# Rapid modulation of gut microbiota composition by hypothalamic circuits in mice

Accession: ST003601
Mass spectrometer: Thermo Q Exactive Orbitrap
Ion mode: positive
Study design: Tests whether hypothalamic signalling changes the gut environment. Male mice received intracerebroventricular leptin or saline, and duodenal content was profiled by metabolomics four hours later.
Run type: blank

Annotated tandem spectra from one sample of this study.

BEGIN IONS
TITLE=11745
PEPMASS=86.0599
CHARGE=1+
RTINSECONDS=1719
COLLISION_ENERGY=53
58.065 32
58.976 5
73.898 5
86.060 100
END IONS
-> The ion is C4H8NO+.
Possible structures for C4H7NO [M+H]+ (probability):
- 1,3-dimethylaziridin-2-one, CC1C(=O)N1C 0.15
- 3-ethylaziridin-2-one, CCC1NC1=O 0.03
- not listed 0.82

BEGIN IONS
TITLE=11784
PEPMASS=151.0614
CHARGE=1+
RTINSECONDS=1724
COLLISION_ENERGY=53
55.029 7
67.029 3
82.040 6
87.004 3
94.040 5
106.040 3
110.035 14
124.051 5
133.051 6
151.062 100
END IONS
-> Fragments: 110.035 C4H4N3O+, 82.040 C3H4N3+, 55.029 C2H3N2+. The ion is C6H7N4O+. Likely class: Imidazopyrimidines.

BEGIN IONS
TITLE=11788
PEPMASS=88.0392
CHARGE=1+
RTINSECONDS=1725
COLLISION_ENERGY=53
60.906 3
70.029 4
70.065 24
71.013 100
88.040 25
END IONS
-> The ion is C3H6NO2+.

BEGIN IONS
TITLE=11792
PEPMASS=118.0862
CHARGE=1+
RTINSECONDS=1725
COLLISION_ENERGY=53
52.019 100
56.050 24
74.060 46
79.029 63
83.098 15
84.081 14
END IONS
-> Main product ions: 74.060 C3H8NO+, 56.050 C3H6N+, 52.019 C3H2N+. The ion is C5H12NO2+.

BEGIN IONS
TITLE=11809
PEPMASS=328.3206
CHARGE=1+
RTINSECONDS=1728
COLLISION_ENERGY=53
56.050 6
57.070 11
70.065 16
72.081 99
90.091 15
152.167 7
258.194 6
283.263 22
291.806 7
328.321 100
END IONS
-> C20H42NO2+; most likely C20H41NO2 as [M+H]+. No structure assigned.
Possible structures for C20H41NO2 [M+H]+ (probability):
- 2-(dimethylamino)ethyl hexadecanoate, CCCCCCCCCCCCCCCC(=O)OCCN(C)C 0.16
- 1-(dimethylamino)ethyl hexadecanoate, CCCCCCCCCCCCCCCC(=O)OC(C)N(C)C 0.09
- not listed 0.75

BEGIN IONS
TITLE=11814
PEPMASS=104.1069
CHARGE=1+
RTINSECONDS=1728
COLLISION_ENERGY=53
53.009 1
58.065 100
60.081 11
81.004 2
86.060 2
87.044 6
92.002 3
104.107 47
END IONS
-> The ion is C5H14NO+.

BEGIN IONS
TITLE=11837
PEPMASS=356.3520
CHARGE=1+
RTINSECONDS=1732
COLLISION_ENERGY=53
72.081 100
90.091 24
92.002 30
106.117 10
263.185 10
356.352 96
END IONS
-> The ion is C22H46NO2+.

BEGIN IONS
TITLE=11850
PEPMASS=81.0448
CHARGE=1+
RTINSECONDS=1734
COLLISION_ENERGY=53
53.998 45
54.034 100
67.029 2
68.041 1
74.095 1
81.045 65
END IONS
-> C4H5N2+; most likely C4H4N2 as [M+H]+. No structure assigned.
Possible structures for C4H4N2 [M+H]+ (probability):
- Pyrimidine, c1cncnc1 0.30
- Pyrazine, c1cnccn1 0.17
- Succinonitrile, N#CCCC#N 0.09
- Pyridazine, c1ccnnc1 0.08
- cyclobut-3-ene-1,2-diimine, N=c1ccc1=N 0.06
- not listed 0.30

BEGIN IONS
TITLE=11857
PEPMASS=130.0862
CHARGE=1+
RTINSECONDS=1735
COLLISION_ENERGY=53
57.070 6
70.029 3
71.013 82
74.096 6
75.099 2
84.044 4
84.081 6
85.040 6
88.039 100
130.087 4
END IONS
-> Fragment formulas: 88.039 C3H6NO2+, 84.081 C5H10N+, 71.013 C3H3O2+. C6H12NO2+; most likely C6H11NO2 as [M+H]+. No structure assigned.
Possible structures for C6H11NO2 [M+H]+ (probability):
- CC(C)NC(=O)C=CO (in silico) 0.09
- 3-propoxyprop-2-enamide, CCCOC=CC(N)=O 0.03
- 3-hydroxy-N-propylprop-2-enamide, CCCNC(=O)C=CO 0.03
- not listed 0.85

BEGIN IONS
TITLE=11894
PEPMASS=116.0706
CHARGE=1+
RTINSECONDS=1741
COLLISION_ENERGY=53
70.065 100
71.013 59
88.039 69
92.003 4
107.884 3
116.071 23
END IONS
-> C5H10NO2+; most likely C5H9NO2 as [M+H]+. No structure assigned.

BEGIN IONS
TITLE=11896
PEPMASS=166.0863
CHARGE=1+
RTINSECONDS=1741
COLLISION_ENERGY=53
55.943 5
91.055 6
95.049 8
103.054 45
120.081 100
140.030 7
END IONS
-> Best structure, with high confidence: Phenylalanine, NC(Cc1ccccc1)C(=O)O (C9H11NO2, [M+H]+).
Possible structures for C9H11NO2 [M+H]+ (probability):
- Phenylalanine, NC(Cc1ccccc1)C(=O)O 0.94
- not listed 0.06

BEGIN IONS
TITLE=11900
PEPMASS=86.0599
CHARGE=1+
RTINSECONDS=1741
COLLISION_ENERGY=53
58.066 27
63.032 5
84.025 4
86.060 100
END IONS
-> The ion is C4H8NO+.
Possible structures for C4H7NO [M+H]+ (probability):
- 1,3-dimethylaziridin-2-one, CC1C(=O)N1C 0.16
- 3-ethylaziridin-2-one, CCC1NC1=O 0.04
- not listed 0.80

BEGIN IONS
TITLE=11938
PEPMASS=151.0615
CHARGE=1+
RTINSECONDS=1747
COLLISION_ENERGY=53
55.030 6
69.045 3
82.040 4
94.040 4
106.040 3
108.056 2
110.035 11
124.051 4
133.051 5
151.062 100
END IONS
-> Level 3: related to the [M+H]+ ion of Hypoxanthine, O=c1[nH]cnc2[nH]cnc12, with +CH2 (+14.0157 Da). So [M+H]+ of C6H6N4O. The formula is firmer than the structure.

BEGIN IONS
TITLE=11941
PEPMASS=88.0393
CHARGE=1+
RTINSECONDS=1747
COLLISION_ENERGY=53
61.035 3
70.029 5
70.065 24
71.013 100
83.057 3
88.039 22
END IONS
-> The ion is C3H6NO2+.

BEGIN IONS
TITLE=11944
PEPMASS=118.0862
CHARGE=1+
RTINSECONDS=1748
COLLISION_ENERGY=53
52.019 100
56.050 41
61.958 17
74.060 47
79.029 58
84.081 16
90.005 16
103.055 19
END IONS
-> The ion is C5H12NO2+.

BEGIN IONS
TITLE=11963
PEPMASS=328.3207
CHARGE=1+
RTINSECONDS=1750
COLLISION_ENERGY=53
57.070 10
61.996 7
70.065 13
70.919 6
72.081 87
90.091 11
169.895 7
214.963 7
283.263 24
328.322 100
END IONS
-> C20H42NO2+; most likely C20H41NO2 as [M+H]+. No structure assigned. Likely class: Fatty Acyls.
Possible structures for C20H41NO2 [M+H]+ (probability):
- 2-(dimethylamino)ethyl hexadecanoate, CCCCCCCCCCCCCCCC(=O)OCCN(C)C 0.16
- 1-(dimethylamino)ethyl hexadecanoate, CCCCCCCCCCCCCCCC(=O)OC(C)N(C)C 0.09
- not listed 0.75

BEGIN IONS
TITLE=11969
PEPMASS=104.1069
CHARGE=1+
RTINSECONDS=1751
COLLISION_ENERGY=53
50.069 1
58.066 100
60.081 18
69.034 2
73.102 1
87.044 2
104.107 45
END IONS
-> Fragment formulas: 60.081 C3H10N+, 58.066 C3H8N+. The ion is C5H14NO+. Likely class: Organonitrogen compounds.

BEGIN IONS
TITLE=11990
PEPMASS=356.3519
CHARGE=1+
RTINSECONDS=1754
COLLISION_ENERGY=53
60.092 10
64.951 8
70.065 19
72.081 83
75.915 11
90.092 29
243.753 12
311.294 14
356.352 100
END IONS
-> Fragment formulas: 90.092 C4H12NO+, 72.081 C4H10N+, 70.065 C4H8N+. C22H46NO2+; most likely C22H45NO2 as [M+H]+. No structure assigned.
Possible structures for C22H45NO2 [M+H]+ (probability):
- 2-(dimethylamino)ethyl octadecanoate, CCCCCCCCCCCCCCCCCC(=O)OCCN(C)C 0.28
- 1-(dimethylamino)ethyl octadecanoate, CCCCCCCCCCCCCCCCCC(=O)OC(C)N(C)C 0.04
- not listed 0.68

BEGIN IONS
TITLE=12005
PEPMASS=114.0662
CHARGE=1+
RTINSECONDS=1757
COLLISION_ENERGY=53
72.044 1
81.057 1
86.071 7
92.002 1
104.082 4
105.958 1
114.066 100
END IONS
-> The ion is C4H8N3O+.
Possible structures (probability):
- Creatinine, Cn1cc(O)nc1N as [M+H]+ 0.14
- Creatine, CN(CC(=O)O)C(=N)N as [M+H-H2O]+ 0.12
- not listed 0.74

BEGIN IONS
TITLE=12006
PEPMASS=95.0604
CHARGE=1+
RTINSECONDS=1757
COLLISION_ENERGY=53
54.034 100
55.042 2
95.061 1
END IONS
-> The ion is C5H7N2+.
